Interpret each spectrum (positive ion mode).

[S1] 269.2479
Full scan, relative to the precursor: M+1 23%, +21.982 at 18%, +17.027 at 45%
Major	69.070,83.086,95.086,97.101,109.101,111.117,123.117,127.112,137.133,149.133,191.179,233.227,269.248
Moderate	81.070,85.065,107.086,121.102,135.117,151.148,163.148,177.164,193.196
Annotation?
Fragments: 137.133 C10H17+, 123.117 C9H15+, 109.101 C8H13+, 95.086 C7H11+, 83.086 C6H11+, 69.070 C5H9+. Ion C17H33O2+, likely [M+H]+ of C17H32O2; structure open. Observed at 55 s. Energy setting: 30.
Chance of each structure for C17H32O2 [M+H]+: CC(O)CC1C(C)(O)CCC2C(C)(C)CCCC21C, p=16% | something else, p=84%

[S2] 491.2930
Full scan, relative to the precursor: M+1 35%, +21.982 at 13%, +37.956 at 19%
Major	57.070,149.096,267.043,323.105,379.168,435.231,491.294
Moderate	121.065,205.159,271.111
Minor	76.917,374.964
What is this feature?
Main product ions: 435.231 C24H36O5P+, 379.168 C20H28O5P+, 323.105 C16H20O5P+, 267.043 C12H12O5P+, 149.096 C10H13O+, 57.070 C4H9+. Ion C28H44O5P+, likely [M+H]+ of C28H43O5P; structure open. Observed at 48 s. Energy setting: 30.

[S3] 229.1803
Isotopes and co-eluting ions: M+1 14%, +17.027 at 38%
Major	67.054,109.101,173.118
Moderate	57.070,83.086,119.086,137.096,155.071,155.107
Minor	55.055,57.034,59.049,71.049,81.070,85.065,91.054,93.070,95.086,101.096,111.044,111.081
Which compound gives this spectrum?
Ion C13H25O3+, likely [M+H]+ of C13H24O3; structure open. Observed at 54 s. Energy setting: 30.

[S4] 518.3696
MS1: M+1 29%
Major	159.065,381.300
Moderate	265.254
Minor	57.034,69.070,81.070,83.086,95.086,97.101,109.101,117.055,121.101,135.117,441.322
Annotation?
Composition C27H52NO8+; not identified further. Observed at 53 s. Energy setting: 30.

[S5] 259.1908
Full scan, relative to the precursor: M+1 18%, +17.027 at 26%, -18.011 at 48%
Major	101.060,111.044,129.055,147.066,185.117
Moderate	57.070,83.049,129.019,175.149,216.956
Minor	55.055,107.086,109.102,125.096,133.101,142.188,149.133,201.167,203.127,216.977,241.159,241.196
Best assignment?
Neutral formula C14H26O4 ([M+H]+); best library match dibutyladipate, SMILES CCCCOC(=O)CCCCC(=O)OCCCC. Class: Lipids and lipid-like molecules > Fatty Acyls. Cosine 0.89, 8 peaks. Observed at 55 s. Energy setting: 30.

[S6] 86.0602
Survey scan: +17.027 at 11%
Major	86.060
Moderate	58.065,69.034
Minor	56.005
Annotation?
Composition C4H8NO+; not identified further. Observed at 7 s. Energy setting: 30.
Chance of each structure for C4H7NO [M+H]+: 1,3-dimethylaziridin-2-one, CC1C(=O)N1C, p=28% | Methacrylamide, C=C(C)C(N)=O, p=13% | 3-ethylaziridin-2-one, CCC1NC1=O, p=8% | 3-aminobut-3-en-2-one, C=C(N)C(C)=O, p=6% | something else, p=45%

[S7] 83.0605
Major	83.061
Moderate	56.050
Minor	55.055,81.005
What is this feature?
Ion C4H7N2+, likely [M+H]+ of C4H6N2; structure open. Observed at 4 s. Energy setting: 30.
Chance of each structure for C4H6N2 [M+H]+: Fomepizole, Cc1cn[nH]c1, p=18% | 1-Methylimidazole, Cn1ccnc1, p=6% | 4-methylimidazole, Cc1cnc[nH]1, p=5% | something else, p=71%

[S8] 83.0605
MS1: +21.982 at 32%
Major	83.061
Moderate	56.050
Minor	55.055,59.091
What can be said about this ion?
Ion C4H7N2+, likely [M+H]+ of C4H6N2; structure open. Observed at 46 s. Energy setting: 30.
Chance of each structure for C4H6N2 [M+H]+: Fomepizole, Cc1cn[nH]c1, p=18% | 1-Methylimidazole, Cn1ccnc1, p=5% | 2-Methylimidazole, Cc1ncc[nH]1, p=5% | something else, p=72%

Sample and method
Species: Arabidopsis thaliana
Instrument: Thermo Q Exactive HF hybrid Orbitrap
Run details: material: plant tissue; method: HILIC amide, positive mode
Title: Arabidopsis Nit1 knockout metabolomics
Repository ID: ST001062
